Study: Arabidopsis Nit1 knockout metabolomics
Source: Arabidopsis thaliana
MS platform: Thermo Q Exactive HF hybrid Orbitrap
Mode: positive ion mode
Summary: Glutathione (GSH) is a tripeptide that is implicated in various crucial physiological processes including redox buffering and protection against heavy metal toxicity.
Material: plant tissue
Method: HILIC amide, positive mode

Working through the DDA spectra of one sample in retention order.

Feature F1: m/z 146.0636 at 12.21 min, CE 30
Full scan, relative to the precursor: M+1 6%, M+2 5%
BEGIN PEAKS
> 55.0547 -> 615 = C4H7+ (loss of C2H5NOS)
> 61.0110 -> 580 = C2H5S+ (loss of C4H7NO)
> 65.0058 -> 143 = CH5OS+ (loss of C5H7N)
> 72.0810 -> 1000 = C4H10N+ (loss of C2H2OS)
> 75.0920 -> 104
> 82.0653 -> 467 = C5H8N+ (loss of CH4OS)
> 87.0263 -> 193 = C4H7S+ (loss of C2H5NO)
> 98.0600 -> 167 = C5H8NO+ (loss of CH4S)
> 101.0419 -> 469 = C5H9S+ (loss of CH3NO)
> 112.1120 -> 166
> 146.0636 -> 783 = C6H12NOS+ precursor
END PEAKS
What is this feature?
Ion formula C6H12NOS+; adduct and structure open. Class: Sulfoxides.

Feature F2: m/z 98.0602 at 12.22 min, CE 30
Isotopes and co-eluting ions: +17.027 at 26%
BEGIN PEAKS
> 55.0545 -> 180 = C4H7+ (loss of HNCO)
> 56.9425 -> 59
> 70.0653 -> 302 = C4H8N+ (loss of CO)
> 72.9371 -> 84
> 73.0774 -> 34
> 90.9473 -> 41
> 98.0601 -> 1000 = C5H8NO+ precursor
END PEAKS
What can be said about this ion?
Ion formula C5H8NO+; adduct and structure open. May be an in-source fragment.

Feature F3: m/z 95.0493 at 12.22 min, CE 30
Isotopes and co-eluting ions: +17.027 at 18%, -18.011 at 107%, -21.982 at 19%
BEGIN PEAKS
> 67.0358 -> 35
> 67.0542 -> 40 = C5H7+ (loss of CO)
> 95.0494 -> 1000 = C6H7O+ precursor
END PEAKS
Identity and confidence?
Ion formula C6H7O+; adduct and structure open. May be an in-source fragment.

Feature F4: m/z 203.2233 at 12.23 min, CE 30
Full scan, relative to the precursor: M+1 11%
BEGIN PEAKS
> 58.0656 -> 47 = C3H8N+
> 72.0810 -> 60 = C4H10N+
> 84.0809 -> 50 = C5H10N+
> 112.1122 -> 639
> 129.1387 -> 1000 = C7H17N2+ (piece *CCCCNCCCN)
> 139.1310 -> 20
> 203.2234 -> 259 = C10H27N4+ precursor
END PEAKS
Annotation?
C10H26N4, seen as [M+H]+. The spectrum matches Spermine, NCCCNCCCCNCCCN (MSI level 2). Belongs to Organonitrogen compounds.

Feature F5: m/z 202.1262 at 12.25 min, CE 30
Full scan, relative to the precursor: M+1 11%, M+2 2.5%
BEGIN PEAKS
> 56.0498 -> 10
> 65.0057 -> 81
> 67.0545 -> 11
> 72.0808 -> 25
> 79.0544 -> 51 = C6H7+
> 81.0700 -> 34 = C6H9+
> 82.0653 -> 44 = C5H8N+
> 84.0808 -> 9
> 93.0700 -> 144 = C7H9+
> 95.0857 -> 40 = C7H11+
> 96.0809 -> 49 = C6H10N+
> 97.1012 -> 10
> 114.9562 -> 9
> 121.1014 -> 68 = C9H13+ (loss of CH7NOS)
> 132.9672 -> 12
> 138.1279 -> 378 = C9H16N+ (loss of CH4OS)
> 178.9601 -> 30
> 202.1263 -> 1000 = C10H20NOS+ precursor
END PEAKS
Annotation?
Level 3: C10H19NOS | [M+H]+ | 9-methanesulfinylnonanenitrile or isomer | C(CCCCCCC#N)CS(C)=O. Belongs to Organosulfur compounds > Sulfoxides.

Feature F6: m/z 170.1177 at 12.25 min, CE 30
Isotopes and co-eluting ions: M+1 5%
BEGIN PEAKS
> 55.0546 -> 361 = C4H7+
> 57.0702 -> 65 = C4H9+
> 67.0543 -> 190 = C5H7+
> 69.0336 -> 84 = C4H5O+
> 79.0542 -> 264 = C6H7+ (loss of C3H9NO2)
> 81.0700 -> 78 = C6H9+ (loss of C3H7NO2)
> 83.0857 -> 713 = C6H11+ (loss of C3H5NO2)
> 86.0599 -> 169 = C4H8NO+ (loss of C5H8O)
> 92.0497 -> 80 = C6H6N+ (loss of C3H10O2)
> 93.0697 -> 189 = C7H9+ (loss of C2H7NO2)
> 95.0492 -> 59 = C6H7O+ (loss of C3H9NO)
> 97.1015 -> 1000 = C7H13+ (loss of C2H3NO2)
> 100.1117 -> 54 = C6H14N+ (loss of C3H2O2)
> 107.0856 -> 780 = C8H11+ (loss of CH5NO2)
> 109.1011 -> 67 = C8H13+ (loss of CH3NO2)
> 124.1120 -> 457 = C8H14N+ (loss of CH2O2)
> 125.0965 -> 952 = C8H13O+ (loss of CH3NO)
> 135.0805 -> 447 = C9H11O+ (loss of H2O + NH3)
> 142.1229 -> 492 = C8H16NO+ (loss of CO)
> 152.0705 -> 63
> 153.0912 -> 282 = C9H13O2+ (loss of NH3)
> 170.1174 -> 947 = C9H16NO2+ precursor
END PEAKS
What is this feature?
Ion formula C9H16NO2+; adduct and structure open.

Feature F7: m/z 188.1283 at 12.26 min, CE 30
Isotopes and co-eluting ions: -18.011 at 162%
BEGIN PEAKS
> 58.0655 -> 31
> 65.0057 -> 150
> 67.0545 -> 78 = C5H7+
> 79.0544 -> 251 = C6H7+
> 83.0857 -> 70 = C6H11+
> 97.1013 -> 145 = C7H13+ (loss of C2H5NO3)
> 107.0857 -> 342 = C8H11+ (loss of CH7NO3)
> 124.1124 -> 627 = C8H14N+ (loss of CH2O2 + H2O)
> 125.0962 -> 268 = C8H13O+ (loss of CH5NO2)
> 135.0803 -> 188 = C9H11O+ (loss of 2 H2O + NH3)
> 142.1225 -> 175 = C8H16NO+ (loss of CH2O2)
> 153.0910 -> 192 = C9H13O2+ (loss of H2O + NH3)
> 170.1177 -> 1000 = C9H16NO2+ (loss of H2O)
END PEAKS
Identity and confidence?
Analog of Azelaic acid (O=C(O)CCCCCCCC(=O)O); mass difference -0.9840, +HN -O. Ion C9H18NO3+, neutral C9H17NO3. The link is tentative.

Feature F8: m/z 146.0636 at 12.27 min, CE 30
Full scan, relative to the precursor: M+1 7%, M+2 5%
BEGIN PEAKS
> 53.8967 -> 57
> 55.0546 -> 416 = C4H7+ (loss of C2H5NOS)
> 56.0496 -> 64 = C3H6N+ (loss of C3H6OS)
> 58.0654 -> 61 = C3H8N+ (loss of C3H4OS)
> 61.0110 -> 434 = C2H5S+ (loss of C4H7NO)
> 65.0056 -> 86 = CH5OS+ (loss of C5H7N)
> 72.0810 -> 1000 = C4H10N+ (loss of C2H2OS)
> 73.9245 -> 58
> 75.0265 -> 67 = C3H7S+ (loss of C3H5NO)
> 82.0652 -> 347 = C5H8N+ (loss of CH4OS)
> 87.0263 -> 298 = C4H7S+ (loss of C2H5NO)
> 98.0600 -> 320 = C5H8NO+ (loss of CH4S)
> 101.0419 -> 457 = C5H9S+ (loss of CH3NO)
> 112.1120 -> 247
> 129.0377 -> 81 = C6H9OS+ (loss of NH3)
> 129.1387 -> 95
> 146.0632 -> 722 = C6H12NOS+ precursor
END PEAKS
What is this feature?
Ion formula C6H12NOS+; adduct and structure open. Class: Sulfoxides.
